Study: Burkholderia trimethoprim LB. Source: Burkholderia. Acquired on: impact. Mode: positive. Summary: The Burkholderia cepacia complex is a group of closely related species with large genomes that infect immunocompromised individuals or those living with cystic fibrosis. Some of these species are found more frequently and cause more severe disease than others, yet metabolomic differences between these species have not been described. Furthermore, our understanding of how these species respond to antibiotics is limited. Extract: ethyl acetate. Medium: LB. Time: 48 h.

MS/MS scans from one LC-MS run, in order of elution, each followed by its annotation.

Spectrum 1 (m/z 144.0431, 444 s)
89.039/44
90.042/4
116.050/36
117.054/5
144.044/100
Ion formula C9H6NO+; adduct and structure open. May be an in-source fragment.
Annotated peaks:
  89.039 C7H5+ (C2HNO lost)
  116.050 C8H6N+ (CO lost)
  144.044 precursor

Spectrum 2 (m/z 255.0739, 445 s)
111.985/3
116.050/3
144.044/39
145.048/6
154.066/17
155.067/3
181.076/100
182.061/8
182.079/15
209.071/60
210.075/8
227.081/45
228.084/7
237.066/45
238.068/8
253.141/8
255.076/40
Ion C14H11N2O3+, likely [M+H]+ of C14H10N2O3; structure open.
Ranked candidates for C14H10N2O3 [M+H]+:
  9H-Pyrido(3,4-b)indole-3-carboxylic acid, 1-acetyl-, CC(=O)c1nc(C(=O)O)cc2c1[nH]c1ccccc12 (0.15)
  O=C(O)c1cc2c([nH]c3ccccc32)c(C=CO)n1 (in silico) (0.10)
  not listed (0.75)
Annotated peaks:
  144.044 C9H6NO+ (C5H5NO2 lost)
  154.066 C11H8N+ (C3H3NO3 lost)
  181.076 C12H9N2+ (C2H2O3 lost)
  182.061 C12H8NO+ (C2H3NO2 lost)
  209.071 C13H9N2O+ (CH2O2 lost)
  227.081 C13H11N2O2+ (CO lost)
  237.066 C14H9N2O2+ (H2O lost)
  255.076 precursor

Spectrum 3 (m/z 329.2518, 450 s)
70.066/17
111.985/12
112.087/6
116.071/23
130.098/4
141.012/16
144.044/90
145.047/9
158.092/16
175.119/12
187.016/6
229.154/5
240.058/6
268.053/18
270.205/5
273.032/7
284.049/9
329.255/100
Ion C16H33N4O3+, likely [M+H]+ of C16H32N4O3; structure open.
Ranked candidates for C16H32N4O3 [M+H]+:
  C10:0 N-Acyl Arginine, CCCCCCCCCC(=O)NC(CCCNC(=N)N)C(=O)O (in silico) (0.13)
  not listed (0.87)
Annotated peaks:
  70.066 C4H8N+
  112.087 C5H10N3+
  116.071 C5H10NO2+
  130.098 C5H12N3O+ (C11H21NO2 lost)
  144.044 C9H6NO+ (C7H27N3O2 lost)
  158.092 C6H12N3O2+ (C10H21NO lost)
  175.119 C6H15N4O2+ (C10H18O lost)
  229.154 C11H21N2O3+ (C5H12N2 lost)
  270.205 C15H28NO3+ (CH5N3 lost)
  329.255 precursor

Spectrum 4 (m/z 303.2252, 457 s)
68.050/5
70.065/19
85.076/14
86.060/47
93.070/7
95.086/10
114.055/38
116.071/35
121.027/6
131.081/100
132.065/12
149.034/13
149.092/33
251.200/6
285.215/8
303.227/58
Ion C15H31N2O4+, likely [M+H]+ of C15H30N2O4; structure open.
Annotated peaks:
  68.050 C4H6N+
  70.065 C4H8N+
  85.076 C4H9N2+
  86.060 C4H8NO+
  93.070 C7H9+
  114.055 C5H8NO2+ (C10H23NO2 lost)
  116.071 C5H10NO2+ (C10H21NO2 lost)
  131.081 C5H11N2O2+ (C10H20O2 lost)
  132.065 C5H10NO3+ (C10H21NO lost)
  149.092 C5H13N2O3+ (C10H18O lost)
  303.227 precursor

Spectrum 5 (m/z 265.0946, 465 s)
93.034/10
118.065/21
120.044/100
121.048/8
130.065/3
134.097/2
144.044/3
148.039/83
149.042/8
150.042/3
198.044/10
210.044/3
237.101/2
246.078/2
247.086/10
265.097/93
Ion C16H13N2O2+, likely [M+H]+ of C16H12N2O2; structure open.
Ranked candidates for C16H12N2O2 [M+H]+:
  O=C1Nc2ccccc2C(=O)N2c3ccccc3CC12 (0.45)
  2-hydroxy-2-(1H-indol-3-yl)-1H-indol-3-one, O=C1c2ccccc2NC1(O)c1c[nH]c2ccccc12 (0.04)
  not listed (0.51)
Annotated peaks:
  93.034 C6H5O+ (C10H8N2O lost)
  118.065 C8H8N+ (C8H5NO2 lost)
  120.044 C7H6NO+ (C9H7NO lost)
  148.039 C8H6NO2+ (C8H7N lost)
  247.086 C16H11N2O+ (H2O lost)
  265.097 precursor

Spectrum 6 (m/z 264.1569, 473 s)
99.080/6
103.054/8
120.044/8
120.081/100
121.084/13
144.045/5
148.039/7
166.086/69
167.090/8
C15H21NO3, seen as [M+H]+. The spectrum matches Phe-C6:0, CCCCCC(=O)NC(Cc1ccccc1)C(=O)O (MSI level 2).
Annotated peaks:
  99.080 C6H11O+ (piece *C(=O)CCCCC)
  103.054 C8H7+ (C7H15NO3 lost)
  120.081 C8H10N+ phenylalanine immonium
  166.086 C9H12NO2+ (piece *NC(Cc1ccccc1)C(=O)O)

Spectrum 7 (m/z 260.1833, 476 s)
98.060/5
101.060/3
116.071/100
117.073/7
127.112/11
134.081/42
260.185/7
Ion formula C13H26NO4+; adduct and structure open.
Annotated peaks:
  98.060 C5H8NO+ (C8H18O3 lost)
  116.071 C5H10NO2+ (C8H16O2 lost)
  127.112 C8H15O+ (C5H11NO3 lost)
  134.081 C5H12NO3+ (C8H14O lost)
  260.185 precursor

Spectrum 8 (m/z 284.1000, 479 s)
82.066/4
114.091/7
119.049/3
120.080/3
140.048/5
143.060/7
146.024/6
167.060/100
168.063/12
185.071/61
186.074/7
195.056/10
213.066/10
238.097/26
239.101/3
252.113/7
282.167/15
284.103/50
Ion C15H14N3O3+, likely [M+H]+ of C15H13N3O3; structure open.
Ranked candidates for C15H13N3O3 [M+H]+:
  2-(9H-pyrido[3,4-b]indole-3-carbonylamino)propanoic acid, CC(NC(=O)c1cc2c(cn1)[nH]c1ccccc12)C(=O)O (0.51)
  CC(NC(=O)c1nccc2c1[nH]c1ccccc12)C(=O)O (in silico) (0.08)
  not listed (0.41)
Annotated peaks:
  143.060 C9H7N2+ (C6H7NO3 lost)
  167.060 C11H7N2+ (C4H7NO3 lost)
  185.071 C11H9N2O+ (C4H5NO2 lost)
  195.056 C12H7N2O+ (C3H7NO2 lost)
  213.066 C12H9N2O2+ (C3H5NO lost)
  238.097 C14H12N3O+ (CH2O2 lost)
  284.103 precursor

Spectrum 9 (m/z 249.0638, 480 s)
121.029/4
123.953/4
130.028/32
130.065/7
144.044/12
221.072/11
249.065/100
C15H8N2O2, seen as [M+H]+; assigned to Tryptanthrin, O=C1c2ccccc2-n2c1nc1ccccc1c2=O.
Ranked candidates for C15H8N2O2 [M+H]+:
  Tryptanthrin, O=C1c2ccccc2-n2c1nc1ccccc1c2=O (0.91)
  not listed (0.09)
Annotated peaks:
  121.029 C7H5O2+ (C8H4N2 lost)
  144.044 C9H6NO+ (C6H3NO lost)
  221.072 C14H9N2O+ (CO lost)
  249.065 precursor

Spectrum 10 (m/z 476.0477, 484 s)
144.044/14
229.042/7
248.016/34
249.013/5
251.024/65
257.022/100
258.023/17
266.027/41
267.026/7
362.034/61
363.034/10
Not annotated.

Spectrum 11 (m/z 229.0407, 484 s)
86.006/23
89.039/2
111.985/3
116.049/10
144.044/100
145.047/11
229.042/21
Ion formula C12H9N2OS+; adduct and structure open.
Annotated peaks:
  86.006 C3H4NS+ (C9H5NO lost)
  116.049 C8H6N+ (C4H3NOS lost)
  144.044 C9H6NO+ (C3H3NS lost)
  229.042 precursor

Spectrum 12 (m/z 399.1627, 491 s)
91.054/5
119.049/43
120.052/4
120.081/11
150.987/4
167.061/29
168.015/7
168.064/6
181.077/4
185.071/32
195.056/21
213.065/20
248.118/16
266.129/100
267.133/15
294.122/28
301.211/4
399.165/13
Ion C20H23N4O5+, likely [M+H]+ of C20H22N4O5; structure open.
Ranked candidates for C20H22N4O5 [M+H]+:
  CC(C)C(NC(=O)c1cc2c(cn1)[nH]c1ccccc12)C(=O)NC(CO)C(=O)O (in silico) (0.20)
  not listed (0.80)
Annotated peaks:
  91.054 C7H7+
  119.049 C8H7O+
  120.081 C8H10N+
  167.061 C11H7N2+
  185.071 C11H9N2O+
  195.056 C12H7N2O+
  213.065 C12H9N2O2+ (C8H14N2O3 lost)
  248.118 C16H14N3+ (C4H9NO5 lost)
  266.129 C16H16N3O+ (C4H7NO4 lost)
  294.122 C17H16N3O2+ (C3H7NO3 lost)
  399.165 precursor

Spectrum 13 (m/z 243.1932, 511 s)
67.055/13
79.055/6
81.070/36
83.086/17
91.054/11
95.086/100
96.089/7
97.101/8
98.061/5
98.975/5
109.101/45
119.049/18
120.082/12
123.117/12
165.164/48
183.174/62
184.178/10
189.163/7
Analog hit: FA 12:1;O | [M+H]+ | delta +28.0313 | +C2H4. 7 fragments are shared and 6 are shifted. That gives C14H26O3 ([M+H]+). Likely change: C2H4 more (chain two carbons longer, or two methyls). The formula is firmer than the structure.
Annotated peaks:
  67.055 C5H7+ (C9H20O3 lost)
  79.055 C6H7+ (C8H20O3 lost)
  81.070 C6H9+ (C8H18O3 lost)
  83.086 C6H11+ (C8H16O3 lost)
  91.054 C7H7+ (C7H20O3 lost)
  95.086 C7H11+ (C7H16O3 lost)
  97.101 C7H13+ (C7H14O3 lost)
  109.101 C8H13+ (C6H14O3 lost)
  123.117 C9H15+ (C5H12O3 lost)
  165.164 C12H21+ (C2H6O3 lost)
  183.174 C12H23O+ (C2H4O2 lost)
  189.163 C14H21+ (3 H2O lost)

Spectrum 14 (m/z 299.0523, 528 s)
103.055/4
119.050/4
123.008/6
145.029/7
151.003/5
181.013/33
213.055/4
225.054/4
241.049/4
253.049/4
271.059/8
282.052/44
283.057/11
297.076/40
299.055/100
Ion C16H11O6+, likely [M+H]+ of C16H10O6; structure open.
Ranked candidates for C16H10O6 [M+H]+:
  Irisone B, O=c1c(-c2ccccc2O)coc2cc3c(c(O)c12)OCO3 (0.27)
  Irilone, O=c1c(-c2ccc(O)cc2)coc2cc3c(c(O)c12)OCO3 (0.10)
  O=c1cc(-c2ccccc2O)oc2cc3c(c(O)c12)OCO3 (in silico) (0.06)
  not listed (0.57)
Annotated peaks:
  103.055 C8H7+ (C8H4O6 lost)
  119.050 C8H7O+ (C8H4O5 lost)
  145.029 C9H5O2+ (C7H6O4 lost)
  181.013 C8H5O5+ (C8H6O lost)
  213.055 C13H9O3+ (C3H2O3 lost)
  225.054 C14H9O3+ (C2H2O3 lost)
  241.049 C14H9O4+ (C2H2O2 lost)
  253.049 C15H9O4+ (CH2O2 lost)
  271.059 C15H11O5+ (CO lost)
  282.052 C16H10O5+•
  299.055 precursor

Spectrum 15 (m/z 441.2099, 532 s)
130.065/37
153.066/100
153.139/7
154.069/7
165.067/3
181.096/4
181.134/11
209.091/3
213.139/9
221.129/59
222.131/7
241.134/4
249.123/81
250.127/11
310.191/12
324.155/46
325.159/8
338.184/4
Ion C23H29N4O5+, likely [M+H]+ of C23H28N4O5; structure open.
Annotated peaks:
  130.065 C9H8N+
  153.066 C7H9N2O2+
  153.139 C9H17N2+
  181.134 C10H17N2O+
  213.139 C14H17N2+
  221.129 C12H17N2O2+
  249.123 C13H17N2O3+ (C10H12N2O2 lost)
  310.191 C19H24N3O+ (C4H5NO4 lost)
  324.155 C15H22N3O5+ (C8H7N lost)
  338.184 C20H24N3O2+ (C3H5NO3 lost)

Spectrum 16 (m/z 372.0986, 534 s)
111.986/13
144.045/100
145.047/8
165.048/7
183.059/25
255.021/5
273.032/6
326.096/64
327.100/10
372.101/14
Ion C18H18N3O4S+, likely [M+H]+ of C18H17N3O4S; structure open. Likely class: Indoles and derivatives.
Ranked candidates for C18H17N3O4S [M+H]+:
  CC(C)C(NC(=O)c1csc(C(=O)c2c[nH]c3ccccc23)n1)C(=O)O (in silico) (0.23)
  not listed (0.77)
Annotated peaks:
  111.986 C4H2NOS+
  144.045 C9H6NO+
  165.048 C8H9N2S+
  183.059 C8H11N2OS+ (C10H7NO3 lost)
  255.021 C13H7N2O2S+ (C5H11NO2 lost)
  273.032 C13H9N2O3S+ (C5H9NO lost)
  326.096 C17H16N3O2S+ (CH2O2 lost)
  372.101 precursor

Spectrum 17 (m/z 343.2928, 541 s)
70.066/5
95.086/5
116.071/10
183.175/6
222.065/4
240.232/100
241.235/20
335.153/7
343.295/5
Ion formula C19H39N2O3+; adduct and structure open.
Annotated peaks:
  70.066 C4H8N+
  95.086 C7H11+
  116.071 C5H10NO2+
  240.232 C15H30NO+ (C4H9NO2 lost)
  343.295 precursor

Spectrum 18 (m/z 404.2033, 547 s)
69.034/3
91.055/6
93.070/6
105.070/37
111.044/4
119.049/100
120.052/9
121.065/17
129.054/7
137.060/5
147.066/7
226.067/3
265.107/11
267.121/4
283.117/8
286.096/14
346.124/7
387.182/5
Ion C22H30NO6+, likely [M+NH4]+ of C22H26O6; structure open.
Ranked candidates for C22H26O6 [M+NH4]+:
  Cc1ccc(C2OC3COC(c4ccc(C)cc4)OC3C(C(O)CO)O2)cc1 (0.44)
  Cc1ccc(C2OCC(C(O)C(O)C3COC(c4ccc(C)cc4)O3)O2)cc1 (0.07)
  Cc1ccc(C2OCC(C3OC(c4ccc(C)cc4)OC3C(O)CO)O2)cc1 (0.04)
  Cc1cccc(C2OC3COC(c4cccc(C)c4)OC3C(C(O)CO)O2)c1 (0.03)
  not listed (0.42)
Annotated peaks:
  91.055 C7H7+
  93.070 C7H9+
  105.070 C8H9+
  119.049 C8H7O+
  121.065 C8H9O+
  129.054 C6H9O3+
  137.060 C8H9O2+
  147.066 C6H11O4+
  265.107 C14H17O5+ (C8H13NO lost)
  283.117 C14H19O6+ (C8H11N lost)
  387.182 C22H27O6+ (NH3 lost)

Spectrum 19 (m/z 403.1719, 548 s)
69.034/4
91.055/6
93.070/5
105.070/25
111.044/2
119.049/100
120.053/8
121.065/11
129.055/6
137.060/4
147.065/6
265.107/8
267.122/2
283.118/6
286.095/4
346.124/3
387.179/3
Ion C22H27O7+, likely [M+H]+ of C22H26O7; structure open.
Ranked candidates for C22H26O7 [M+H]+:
  Cc1ccc(C2OC3COC(c4ccc(CO)cc4)OC3C(C(O)CO)O2)cc1 (in silico) (0.06)
  Cc1ccc(C2OCC3OC(c4ccc(CO)cc4)OC(C(O)CO)C3O2)cc1 (in silico) (0.04)
  Cc1ccc(C(=O)OCC(O)C(O)C(O)C2COC(c3ccc(C)cc3)O2)cc1 (in silico) (0.04)
  not listed (0.86)
Annotated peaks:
  91.055 C7H7+
  93.070 C7H9+
  105.070 C8H9+
  119.049 C8H7O+
  121.065 C8H9O+
  129.055 C6H9O3+
  137.060 C8H9O2+
  147.065 C6H11O4+
  265.107 C14H17O5+ (C8H10O2 lost)
  283.118 C14H19O6+ (C8H8O lost)

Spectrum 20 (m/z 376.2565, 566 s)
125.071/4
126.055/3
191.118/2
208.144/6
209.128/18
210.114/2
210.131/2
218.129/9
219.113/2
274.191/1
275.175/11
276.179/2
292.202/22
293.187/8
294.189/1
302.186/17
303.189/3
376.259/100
Ion formula C21H34N3O3+; adduct and structure open.
Annotated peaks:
  125.071 C6H9N2O+
  126.055 C6H8NO2+
  191.118 C11H15N2O+ (C10H19NO2 lost)
  208.144 C11H18N3O+ (C10H16O2 lost)
  209.128 C11H17N2O2+ (C10H17NO lost)
  218.129 C12H16N3O+ (C9H18O2 lost)
  219.113 C12H15N2O2+ (C9H19NO lost)
  274.191 C16H24N3O+ (C5H10O2 lost)
  275.175 C16H23N2O2+ (C5H11NO lost)
  292.202 C16H26N3O2+ (C5H8O lost)
  293.187 C16H25N2O3+ (C5H9N lost)
  302.186 C17H24N3O2+ (C4H10O lost)
  376.259 precursor

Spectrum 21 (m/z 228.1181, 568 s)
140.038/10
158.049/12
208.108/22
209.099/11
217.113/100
Not annotated.

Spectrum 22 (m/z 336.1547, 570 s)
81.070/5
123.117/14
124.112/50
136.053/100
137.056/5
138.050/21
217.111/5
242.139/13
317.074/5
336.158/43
Ion formula C19H23NNaO3+; adduct and structure open. This ion alone may not settle the call.
Annotated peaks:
  81.070 C6H9+
  123.117 C9H15+
  124.112 C8H14N+
  136.053 C8H8O2+•
  336.158 precursor

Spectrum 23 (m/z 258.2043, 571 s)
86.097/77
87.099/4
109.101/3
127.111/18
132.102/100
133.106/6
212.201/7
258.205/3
Ion C14H28NO3+, likely [M+H]+ of C14H27NO3; structure open. Likely class: Carboxylic acids and derivatives.
Ranked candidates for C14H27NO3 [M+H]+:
  Leu-C8:0, CCCCCCCC(=O)NC(CC(C)C)C(=O)O (0.14)
  3-methyl-2-(octanoylamino)pentanoic acid, CCCCCCCC(=O)NC(C(=O)O)C(C)CC (in silico) (0.06)
  not listed (0.80)
Annotated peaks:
  86.097 C5H12N+ (C9H16O3 lost)
  127.111 C8H15O+ (C6H13NO2 lost)
  132.102 C6H14NO2+ (C8H14O lost)
  212.201 C13H26NO+ (CH2O2 lost)
  258.205 precursor

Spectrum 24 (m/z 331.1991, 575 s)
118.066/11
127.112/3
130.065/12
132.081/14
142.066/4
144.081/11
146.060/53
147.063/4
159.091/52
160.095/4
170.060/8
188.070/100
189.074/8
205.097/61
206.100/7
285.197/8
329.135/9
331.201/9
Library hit: Trp-C8:0; C19H26N2O3; [M+H]+; CCCCCCCC(=O)NC(Cc1c[nH]c2ccccc12)C(=O)O.
Annotated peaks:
  118.066 C8H8N+ (piece *c1c[nH]c2ccccc12)
  127.112 C8H15O+ (piece *C(=O)CCCCCCC)
  130.065 C9H8N+ indolylmethyl (quinolinium)
  132.081 C9H10N+ (piece *Cc1c[nH]c2ccccc12)
  142.066 C10H8N+ (C9H19NO3 lost)
  144.081 C10H10N+ (C9H17NO3 lost)
  146.060 C9H8NO+ (C10H19NO2 lost)
  159.091 C10H11N2+ tryptophan immonium
  170.060 C11H8NO+ (C8H19NO2 lost)
  188.070 C11H10NO2+ (piece *C(Cc1c[nH]c2ccccc12)C(=O)O)
  205.097 C11H13N2O2+ (piece *NC(Cc1c[nH]c2ccccc12)C(=O)O)
  285.197 C18H25N2O+ (CH2O2 lost)
  331.201 precursor

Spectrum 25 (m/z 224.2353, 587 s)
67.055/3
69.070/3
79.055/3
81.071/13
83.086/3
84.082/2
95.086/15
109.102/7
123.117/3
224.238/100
Ion formula C15H30N+; adduct and structure open.
Annotated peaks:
  69.070 C5H9+ (C10H21N lost)
  79.055 C6H7+ (C9H23N lost)
  81.071 C6H9+ (C9H21N lost)
  83.086 C6H11+ (C9H19N lost)
  95.086 C7H11+ (C8H19N lost)
  109.102 C8H13+ (C7H17N lost)
  123.117 C9H15+ (C6H15N lost)
  224.238 precursor

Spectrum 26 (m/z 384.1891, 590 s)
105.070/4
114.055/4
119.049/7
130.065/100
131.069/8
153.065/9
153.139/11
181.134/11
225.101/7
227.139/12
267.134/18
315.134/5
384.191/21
Ion C21H26N3O4+, likely [M+H]+ of C21H25N3O4; structure open. Likely class: Carboxylic acids and derivatives.
Annotated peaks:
  105.070 C8H9+
  119.049 C8H7O+
  130.065 C9H8N+
  153.065 C7H9N2O2+
  153.139 C9H17N2+
  181.134 C10H17N2O+
  225.101 C14H13N2O+ (C7H13NO3 lost)
  227.139 C11H19N2O3+ (C10H7NO lost)
  267.134 C13H19N2O4+ (C8H7N lost)
  315.134 C17H19N2O4+ (C4H7N lost)
  384.191 precursor

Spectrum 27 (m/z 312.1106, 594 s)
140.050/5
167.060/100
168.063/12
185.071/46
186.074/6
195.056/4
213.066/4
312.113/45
Ion C20H14N3O+, likely [M+H]+ of C20H13N3O; structure open.
Ranked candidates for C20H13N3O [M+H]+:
  (1H-Indol-3-yl)(9H-pyrido[3,4-b]indol-1-yl)methanone, O=C(c1c[nH]c2ccccc12)c1nccc2c1[nH]c1ccccc12 (0.50)
  Marinoquinoline F, O=C(c1c[nH]c2ccccc12)c1nc2ccccc2c2cc[nH]c12 (0.12)
  not listed (0.38)
Annotated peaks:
  140.050 C10H6N+ (C10H8N2O lost)
  167.060 C11H7N2+ (C9H7NO lost)
  185.071 C11H9N2O+ (C9H5N lost)
  195.056 C12H7N2O+ (C8H7N lost)
  312.113 precursor

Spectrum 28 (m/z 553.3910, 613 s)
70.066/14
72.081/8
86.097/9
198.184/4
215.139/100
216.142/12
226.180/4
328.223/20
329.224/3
Ion C29H53N4O6+, likely [M+H]+ of C29H52N4O6; structure open.
Annotated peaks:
  70.066 C4H8N+
  72.081 C4H10N+
  86.097 C5H12N+
  198.184 C12H24NO+
  215.139 C10H19N2O3+
  226.180 C13H24NO2+
  328.223 C16H30N3O4+

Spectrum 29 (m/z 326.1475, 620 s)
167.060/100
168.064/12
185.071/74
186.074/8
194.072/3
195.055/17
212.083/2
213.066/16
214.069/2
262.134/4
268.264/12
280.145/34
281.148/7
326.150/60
Ion C18H20N3O3+, likely [M+H]+ of C18H19N3O3; structure open.
Ranked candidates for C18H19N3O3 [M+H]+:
  CCC(C)C(NC(=O)c1cc2c(cn1)[nH]c1ccccc12)C(=O)O (0.12)
  CCC(C)C(NC(=O)c1nccc2c1[nH]c1ccccc12)C(=O)O (in silico) (0.09)
  CC(C)CC(NC(=O)c1cc2c(cn1)[nH]c1ccccc12)C(=O)O (0.05)
  not listed (0.74)
Annotated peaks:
  167.060 C11H7N2+ (C7H13NO3 lost)
  185.071 C11H9N2O+ (C7H11NO2 lost)
  195.055 C12H7N2O+ (C6H13NO2 lost)
  213.066 C12H9N2O2+ (C6H11NO lost)
  280.145 C17H18N3O+ (CH2O2 lost)
  326.150 precursor
